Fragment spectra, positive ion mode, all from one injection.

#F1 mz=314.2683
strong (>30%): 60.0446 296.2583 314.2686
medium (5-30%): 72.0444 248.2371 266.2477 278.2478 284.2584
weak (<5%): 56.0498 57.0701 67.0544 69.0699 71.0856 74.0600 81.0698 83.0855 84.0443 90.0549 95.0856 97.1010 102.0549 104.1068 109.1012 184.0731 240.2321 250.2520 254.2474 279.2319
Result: The ion is C18H36NO3+. Estimated probability 0.99. tR 808 s.

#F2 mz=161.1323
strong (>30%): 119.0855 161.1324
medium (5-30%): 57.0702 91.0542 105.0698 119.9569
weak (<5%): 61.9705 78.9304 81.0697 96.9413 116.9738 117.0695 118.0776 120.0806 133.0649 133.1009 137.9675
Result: The ion is C12H17+. Possibly formed in the source. Estimated probability 1.00. tR 809 s.

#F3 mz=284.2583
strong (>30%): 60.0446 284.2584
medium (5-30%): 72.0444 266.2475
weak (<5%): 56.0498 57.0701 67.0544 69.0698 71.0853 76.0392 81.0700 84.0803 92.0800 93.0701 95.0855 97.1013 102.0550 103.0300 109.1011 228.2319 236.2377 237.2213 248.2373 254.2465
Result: The ion is C17H34NO2+. Estimated probability 1.00. May be an in-source fragment of F1. tR 811 s.

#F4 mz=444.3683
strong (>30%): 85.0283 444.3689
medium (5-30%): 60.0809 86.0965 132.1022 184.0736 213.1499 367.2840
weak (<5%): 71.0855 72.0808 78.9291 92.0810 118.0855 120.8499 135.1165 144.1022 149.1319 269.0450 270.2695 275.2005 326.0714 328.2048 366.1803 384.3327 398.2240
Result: Level 3: CAR 18:0;O | C25H49NO5 | [M+H]+. tR 813 s.

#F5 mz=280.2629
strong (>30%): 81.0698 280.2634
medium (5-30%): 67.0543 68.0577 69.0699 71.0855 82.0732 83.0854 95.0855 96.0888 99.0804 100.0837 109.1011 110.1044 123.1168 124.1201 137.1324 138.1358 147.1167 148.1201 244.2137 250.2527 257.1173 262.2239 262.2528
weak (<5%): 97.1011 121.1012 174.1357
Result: The ion is C18H34NO+. Estimated probability 0.95. tR 814 s.

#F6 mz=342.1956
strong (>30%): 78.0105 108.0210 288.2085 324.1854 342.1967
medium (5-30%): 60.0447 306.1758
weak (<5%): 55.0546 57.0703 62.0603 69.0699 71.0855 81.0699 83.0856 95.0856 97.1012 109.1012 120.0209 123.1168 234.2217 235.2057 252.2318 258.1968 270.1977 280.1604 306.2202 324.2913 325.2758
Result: C16H34Cl2NO2+; most likely C16H33Cl2NO2 as [M+H]+. No structure assigned. Estimated probability 0.91. tR 815 s.

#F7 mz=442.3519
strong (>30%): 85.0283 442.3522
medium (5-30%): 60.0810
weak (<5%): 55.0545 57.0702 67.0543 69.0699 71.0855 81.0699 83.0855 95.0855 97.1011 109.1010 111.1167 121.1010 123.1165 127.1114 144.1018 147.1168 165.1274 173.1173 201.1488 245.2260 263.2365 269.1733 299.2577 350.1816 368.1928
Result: Level 3: CAR 18:1;O | C25H47NO5 | [M+H]+. The places of the oxygens and of any double bond are not determined. tR 817 s.

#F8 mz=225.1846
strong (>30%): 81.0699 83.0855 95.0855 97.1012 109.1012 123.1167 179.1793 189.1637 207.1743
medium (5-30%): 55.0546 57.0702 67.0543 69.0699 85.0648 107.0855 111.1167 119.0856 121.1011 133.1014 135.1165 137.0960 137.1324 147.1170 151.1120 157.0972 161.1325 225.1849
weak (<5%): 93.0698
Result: The ion is C14H25O2+. Estimated probability 1.00. tR 817 s.

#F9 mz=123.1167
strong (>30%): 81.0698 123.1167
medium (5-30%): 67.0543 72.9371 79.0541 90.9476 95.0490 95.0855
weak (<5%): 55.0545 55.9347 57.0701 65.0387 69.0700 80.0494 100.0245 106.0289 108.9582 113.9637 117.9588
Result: The ion is C9H15+. Estimated probability 1.00. tR 818 s.

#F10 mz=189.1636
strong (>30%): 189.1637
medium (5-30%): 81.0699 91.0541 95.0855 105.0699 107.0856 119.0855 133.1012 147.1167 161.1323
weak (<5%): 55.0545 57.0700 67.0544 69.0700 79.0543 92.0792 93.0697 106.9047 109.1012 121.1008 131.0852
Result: The ion is C14H21+. Estimated probability 1.00. Co-elutes with F8, which gives this ion as a fragment: possibly formed in the source. tR 819 s.

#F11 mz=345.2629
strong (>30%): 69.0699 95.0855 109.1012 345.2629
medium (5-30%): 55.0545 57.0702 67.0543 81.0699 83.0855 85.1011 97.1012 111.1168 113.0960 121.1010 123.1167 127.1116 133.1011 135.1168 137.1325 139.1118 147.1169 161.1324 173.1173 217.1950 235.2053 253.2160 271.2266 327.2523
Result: C19H37O5+; most likely C19H36O5 as [M+H]+. No structure assigned. Estimated probability 0.95. tR 819 s.

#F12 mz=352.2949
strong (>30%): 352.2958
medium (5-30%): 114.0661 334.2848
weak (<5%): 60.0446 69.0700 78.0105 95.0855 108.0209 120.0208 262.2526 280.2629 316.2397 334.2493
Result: Formula C20H37N3O2 ([M+H]+), rings plus double bonds: 4. No structure assigned. tR 821 s.

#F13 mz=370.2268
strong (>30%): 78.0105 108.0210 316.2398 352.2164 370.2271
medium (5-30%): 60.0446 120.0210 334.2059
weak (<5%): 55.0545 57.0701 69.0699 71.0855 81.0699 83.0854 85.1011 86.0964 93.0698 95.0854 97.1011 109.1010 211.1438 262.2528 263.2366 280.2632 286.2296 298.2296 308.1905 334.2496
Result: C18H38Cl2NO2+; most likely C18H37Cl2NO2 as [M+H]+. No structure assigned. Estimated probability 0.98. tR 822 s.

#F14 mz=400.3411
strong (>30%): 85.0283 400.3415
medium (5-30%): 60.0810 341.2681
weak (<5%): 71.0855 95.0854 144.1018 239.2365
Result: The ion is C23H46NO4+. Estimated probability 1.00. tR 824 s.

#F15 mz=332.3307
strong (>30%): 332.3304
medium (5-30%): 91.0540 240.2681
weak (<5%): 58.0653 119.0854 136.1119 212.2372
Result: The ion is C23H42N+. Likely class: Benzene and substituted derivatives. Estimated probability 1.00. tR 825 s.

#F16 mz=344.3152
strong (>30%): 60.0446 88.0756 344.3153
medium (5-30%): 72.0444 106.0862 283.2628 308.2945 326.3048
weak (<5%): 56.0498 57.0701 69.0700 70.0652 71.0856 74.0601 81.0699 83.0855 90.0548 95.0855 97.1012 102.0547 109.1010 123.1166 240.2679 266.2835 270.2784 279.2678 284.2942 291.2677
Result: C20H42NO3+; most likely C20H41NO3 as [M+H]+. No structure assigned. Estimated probability 0.87. tR 825 s.
Chance of each structure for C20H41NO3 [M+H]+: CCCCCCCCCCCCCCCC1NC(CO)C(O)C1O (in silico) 0.13 | 4-(hydroxymethyl)-2-methyl-6-tetradecyl-1,3-oxazinan-5-ol, CCCCCCCCCCCCCCC1OC(C)NC(CO)C1O 0.06 | not listed 0.81

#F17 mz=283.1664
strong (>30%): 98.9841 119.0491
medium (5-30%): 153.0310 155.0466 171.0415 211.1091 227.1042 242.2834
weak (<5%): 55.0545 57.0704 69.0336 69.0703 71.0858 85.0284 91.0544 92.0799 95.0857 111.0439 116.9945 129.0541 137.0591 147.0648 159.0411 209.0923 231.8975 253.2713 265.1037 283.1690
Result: The ion is C17H24NaO2+. This ion alone may not settle the call. Estimated probability 0.90. tR 826 s.

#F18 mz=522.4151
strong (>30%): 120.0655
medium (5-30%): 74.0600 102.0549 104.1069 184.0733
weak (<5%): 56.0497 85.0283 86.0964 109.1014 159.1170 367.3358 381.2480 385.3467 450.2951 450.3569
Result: Tentative composition C31H56NO5+. This ion alone may not settle the call. Estimated probability 0.61. tR 827 s.

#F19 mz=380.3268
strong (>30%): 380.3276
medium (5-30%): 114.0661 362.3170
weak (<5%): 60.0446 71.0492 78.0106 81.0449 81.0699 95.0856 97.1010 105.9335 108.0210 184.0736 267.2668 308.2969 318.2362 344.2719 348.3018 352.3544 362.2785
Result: Ion C22H42N3O2+; neutral C22H41N3O2, RDBE 4; structure open. tR 827 s.

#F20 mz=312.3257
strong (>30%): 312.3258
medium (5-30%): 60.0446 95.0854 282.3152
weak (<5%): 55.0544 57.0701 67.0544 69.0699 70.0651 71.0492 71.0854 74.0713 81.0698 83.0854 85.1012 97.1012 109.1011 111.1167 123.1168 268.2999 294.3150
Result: The ion is C20H42NO+. Estimated probability 1.00. tR 828 s.

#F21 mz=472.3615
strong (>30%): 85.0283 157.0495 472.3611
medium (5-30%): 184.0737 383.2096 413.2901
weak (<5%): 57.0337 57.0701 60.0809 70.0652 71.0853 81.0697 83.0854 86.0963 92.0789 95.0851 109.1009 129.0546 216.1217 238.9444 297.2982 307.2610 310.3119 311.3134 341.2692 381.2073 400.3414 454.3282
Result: Lipid: CAR 19:1;O2 (C26H49NO6, [M+H]+). The places of the oxygens and of any double bond are not determined. tR 828 s.

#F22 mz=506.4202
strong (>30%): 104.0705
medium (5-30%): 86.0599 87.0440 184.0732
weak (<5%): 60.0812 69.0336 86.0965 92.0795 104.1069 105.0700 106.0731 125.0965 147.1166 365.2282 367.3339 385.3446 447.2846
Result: Formula only (level 4): ion C31H56NO4+; adduct uncertain. tR 828 s.

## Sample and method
Organism: Homo sapiens
Sample: method: LC-MS/MS positive, data-dependent MS2 setting IE1; material: vaginal fluid
Data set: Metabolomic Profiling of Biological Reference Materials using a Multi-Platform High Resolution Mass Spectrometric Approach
Keywords: Metabolomics, Biofluid
